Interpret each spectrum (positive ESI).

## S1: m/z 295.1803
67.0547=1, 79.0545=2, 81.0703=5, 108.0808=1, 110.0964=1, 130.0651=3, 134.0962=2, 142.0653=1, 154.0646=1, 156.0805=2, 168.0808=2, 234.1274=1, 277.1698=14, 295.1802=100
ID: [M+H]+, C19H22N2O, C=CC1CN2CCC1CC2C(O)c1ccnc2ccccc12, cinchonine [level 2]. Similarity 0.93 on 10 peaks.
Peak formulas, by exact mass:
79.0545 C6H7+
81.0703 C6H9+
110.0964 C7H12N+ (C12H11NO lost)
130.0651 C9H8N+ (C10H15NO lost)
134.0962 C9H12N+ (C10H11NO lost)
154.0646 C11H8N+ (C8H15NO lost)
156.0805 C11H10N+ (C8H13NO lost)
168.0808 C12H10N+ (C7H13NO lost)
234.1274 C17H16N+ (C2H7NO lost)
277.1698 C19H21N2+ (H2O lost)
295.1802 C19H23N2O+ precursor

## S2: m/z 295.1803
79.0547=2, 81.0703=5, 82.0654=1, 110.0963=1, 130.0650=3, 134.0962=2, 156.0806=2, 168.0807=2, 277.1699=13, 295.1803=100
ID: C19H22N2O, seen as [M+H]+. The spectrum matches cinchonine, C=CC1CN2CCC1CC2C(O)c1ccnc2ccccc12 (MSI level 2). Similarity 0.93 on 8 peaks.
Peak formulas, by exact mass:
79.0547 C6H7+
81.0703 C6H9+
110.0963 C7H12N+ (C12H11NO lost)
130.0650 C9H8N+ (C10H15NO lost)
134.0962 C9H12N+ (C10H11NO lost)
156.0806 C11H10N+ (C8H13NO lost)
168.0807 C12H10N+ (C7H13NO lost)
277.1699 C19H21N2+ (H2O lost)
295.1803 C19H23N2O+ precursor

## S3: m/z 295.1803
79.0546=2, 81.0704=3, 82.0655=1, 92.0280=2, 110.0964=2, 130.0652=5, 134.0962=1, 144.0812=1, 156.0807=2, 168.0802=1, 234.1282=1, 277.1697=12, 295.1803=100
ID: C19H22N2O, seen as [M+H]+. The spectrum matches cinchonine, C=CC1CN2CCC1CC2C(O)c1ccnc2ccccc12 (MSI level 2). A positional isomer or stereoisomer could give the same spectrum. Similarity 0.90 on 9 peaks.
Peak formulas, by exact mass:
79.0546 C6H7+
81.0704 C6H9+
110.0964 C7H12N+ (C12H11NO lost)
130.0652 C9H8N+ (C10H15NO lost)
134.0962 C9H12N+ (C10H11NO lost)
156.0807 C11H10N+ (C8H13NO lost)
168.0802 C12H10N+ (C7H13NO lost)
234.1282 C17H16N+ (C2H7NO lost)
277.1697 C19H21N2+ (H2O lost)
295.1803 C19H23N2O+ precursor

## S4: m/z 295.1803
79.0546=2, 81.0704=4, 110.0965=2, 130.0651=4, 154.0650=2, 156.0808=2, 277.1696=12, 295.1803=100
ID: Neutral formula C19H22N2O ([M+H]+); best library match cinchonine, SMILES C=CC1CN2CCC1CC2C(O)c1ccnc2ccccc12. A positional isomer or stereoisomer could give the same spectrum. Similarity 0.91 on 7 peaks.
Peak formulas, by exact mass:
79.0546 C6H7+
81.0704 C6H9+
110.0965 C7H12N+ (C12H11NO lost)
130.0651 C9H8N+ (C10H15NO lost)
154.0650 C11H8N+ (C8H15NO lost)
156.0808 C11H10N+ (C8H13NO lost)
277.1696 C19H21N2+ (H2O lost)
295.1803 C19H23N2O+ precursor

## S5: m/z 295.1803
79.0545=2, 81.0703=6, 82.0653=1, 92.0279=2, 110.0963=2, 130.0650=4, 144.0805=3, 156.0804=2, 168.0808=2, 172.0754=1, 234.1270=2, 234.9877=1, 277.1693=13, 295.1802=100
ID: [M+H]+ of C19H22N2O. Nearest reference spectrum cinchonine, C=CC1CN2CCC1CC2C(O)c1ccnc2ccccc12; the fit is partial, so an isomer is as likely. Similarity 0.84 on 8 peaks.
Peak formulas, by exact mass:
79.0545 C6H7+
81.0703 C6H9+
110.0963 C7H12N+ (C12H11NO lost)
130.0650 C9H8N+ (C10H15NO lost)
156.0804 C11H10N+ (C8H13NO lost)
168.0808 C12H10N+ (C7H13NO lost)
234.1270 C17H16N+ (C2H7NO lost)
277.1693 C19H21N2+ (H2O lost)
295.1802 C19H23N2O+ precursor

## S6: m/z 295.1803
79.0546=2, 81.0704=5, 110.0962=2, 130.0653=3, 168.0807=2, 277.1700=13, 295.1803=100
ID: Ion formula C19H23N2O+; adduct and structure open.
Peak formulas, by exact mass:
79.0546 C6H7+
81.0704 C6H9+
110.0962 C7H12N+ (C12H11NO lost)
130.0653 C9H8N+ (C10H15NO lost)
168.0807 C12H10N+ (C7H13NO lost)
277.1700 C19H21N2+ (H2O lost)
295.1803 C19H23N2O+ precursor

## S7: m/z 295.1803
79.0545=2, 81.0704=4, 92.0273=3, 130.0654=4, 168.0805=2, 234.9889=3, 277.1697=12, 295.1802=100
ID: Ion formula C19H23N2O+; adduct and structure open.
Peak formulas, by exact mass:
79.0545 C6H7+
81.0704 C6H9+
130.0654 C9H8N+ (C10H15NO lost)
168.0805 C12H10N+ (C7H13NO lost)
277.1697 C19H21N2+ (H2O lost)
295.1802 C19H23N2O+ precursor

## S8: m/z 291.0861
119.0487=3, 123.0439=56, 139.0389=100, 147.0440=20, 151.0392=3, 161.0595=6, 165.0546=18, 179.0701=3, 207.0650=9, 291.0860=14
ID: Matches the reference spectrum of epicatechin. Formula C15H14O6, ion [M+H]+, structure Oc1cc(O)c2c(c1)OC(c1ccc(O)c(O)c1)C(O)C2. The isomer 3`,4,4`,5,7-Pentahydroxyflavan (Oc1cc(O)c2c(c1)OC(c1ccc(O)c(O)c1)CC2O) fits about as well.
Peak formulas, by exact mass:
119.0487 C8H7O+ (C7H8O5 lost)
123.0439 C7H7O2+ (C8H8O4 lost)
139.0389 C7H7O3+ (C8H8O3 lost)
147.0440 C9H7O2+ (C6H8O4 lost)
151.0392 C8H7O3+ (C7H8O3 lost)
161.0595 C10H9O2+ (C5H6O4 lost)
165.0546 C9H9O3+ (C6H6O3 lost)
179.0701 C10H11O3+ (C5H4O3 lost)
207.0650 C11H11O4+ (C4H4O2 lost)
291.0860 C15H15O6+ precursor

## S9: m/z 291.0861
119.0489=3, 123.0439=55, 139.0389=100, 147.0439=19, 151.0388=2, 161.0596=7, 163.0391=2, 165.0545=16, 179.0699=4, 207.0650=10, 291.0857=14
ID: [M+H]+ of epicatechin (C15H14O6); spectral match. Oc1cc(O)c2c(c1)OC(c1ccc(O)c(O)c1)C(O)C2 Ambiguous: 3`,4,4`,5,7-Pentahydroxyflavan (Oc1cc(O)c2c(c1)OC(c1ccc(O)c(O)c1)CC2O) fits too.
Peak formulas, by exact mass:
119.0489 C8H7O+ (C7H8O5 lost)
123.0439 C7H7O2+ (C8H8O4 lost)
139.0389 C7H7O3+ (C8H8O3 lost)
147.0439 C9H7O2+ (C6H8O4 lost)
151.0388 C8H7O3+ (C7H8O3 lost)
161.0596 C10H9O2+ (C5H6O4 lost)
163.0391 C9H7O3+ (C6H8O3 lost)
165.0545 C9H9O3+ (C6H6O3 lost)
179.0699 C10H11O3+ (C5H4O3 lost)
207.0650 C11H11O4+ (C4H4O2 lost)
291.0857 C15H15O6+ precursor

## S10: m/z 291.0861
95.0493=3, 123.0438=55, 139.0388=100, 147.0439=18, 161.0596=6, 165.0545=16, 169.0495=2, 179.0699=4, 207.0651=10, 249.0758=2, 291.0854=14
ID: Putatively epicatechin (C15H14O6, [M+H]+): Oc1cc(O)c2c(c1)OC(c1ccc(O)c(O)c1)C(O)C2 Ambiguous: 3`,4,4`,5,7-Pentahydroxyflavan (Oc1cc(O)c2c(c1)OC(c1ccc(O)c(O)c1)CC2O) fits too.
Peak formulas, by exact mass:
95.0493 C6H7O+ (C9H8O5 lost)
123.0438 C7H7O2+ (C8H8O4 lost)
139.0388 C7H7O3+ (C8H8O3 lost)
147.0439 C9H7O2+ (C6H8O4 lost)
161.0596 C10H9O2+ (C5H6O4 lost)
165.0545 C9H9O3+ (C6H6O3 lost)
169.0495 C8H9O4+ (C7H6O2 lost)
179.0699 C10H11O3+ (C5H4O3 lost)
207.0651 C11H11O4+ (C4H4O2 lost)
249.0758 C13H13O5+ (C2H2O lost)
291.0854 C15H15O6+ precursor

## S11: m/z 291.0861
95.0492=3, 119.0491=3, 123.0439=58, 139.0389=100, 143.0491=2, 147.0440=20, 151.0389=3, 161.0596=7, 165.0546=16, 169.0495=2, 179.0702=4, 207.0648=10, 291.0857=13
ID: C15H14O6, seen as [M+H]+. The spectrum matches epicatechin, Oc1cc(O)c2c(c1)OC(c1ccc(O)c(O)c1)C(O)C2 (MSI level 2). Could also be 3`,4,4`,5,7-Pentahydroxyflavan (Oc1cc(O)c2c(c1)OC(c1ccc(O)c(O)c1)CC2O).
Peak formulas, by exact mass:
95.0492 C6H7O+ (C9H8O5 lost)
119.0491 C8H7O+ (C7H8O5 lost)
123.0439 C7H7O2+ (C8H8O4 lost)
139.0389 C7H7O3+ (C8H8O3 lost)
143.0491 C10H7O+ (C5H8O5 lost)
147.0440 C9H7O2+ (C6H8O4 lost)
151.0389 C8H7O3+ (C7H8O3 lost)
161.0596 C10H9O2+ (C5H6O4 lost)
165.0546 C9H9O3+ (C6H6O3 lost)
169.0495 C8H9O4+ (C7H6O2 lost)
179.0702 C10H11O3+ (C5H4O3 lost)
207.0648 C11H11O4+ (C4H4O2 lost)
291.0857 C15H15O6+ precursor

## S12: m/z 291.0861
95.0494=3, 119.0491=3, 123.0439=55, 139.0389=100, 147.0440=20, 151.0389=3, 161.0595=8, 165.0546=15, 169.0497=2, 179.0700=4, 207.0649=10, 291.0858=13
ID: [M+H]+, C15H14O6, c12cc(O)cc(O)c1CC(O)C(c1ccc(O)c(O)c1)O2, epicatechin [level 2] Could also be 3`,4,4`,5,7-Pentahydroxyflavan (Oc1cc(O)c2c(c1)OC(c1ccc(O)c(O)c1)CC2O).
Peak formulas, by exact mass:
95.0494 C6H7O+ (C9H8O5 lost)
119.0491 C8H7O+ (C7H8O5 lost)
123.0439 C7H7O2+ (C8H8O4 lost)
139.0389 C7H7O3+ (C8H8O3 lost)
147.0440 C9H7O2+ (C6H8O4 lost)
151.0389 C8H7O3+ (C7H8O3 lost)
161.0595 C10H9O2+ (C5H6O4 lost)
165.0546 C9H9O3+ (C6H6O3 lost)
169.0497 C8H9O4+ (C7H6O2 lost)
179.0700 C10H11O3+ (C5H4O3 lost)
207.0649 C11H11O4+ (C4H4O2 lost)
291.0858 C15H15O6+ precursor
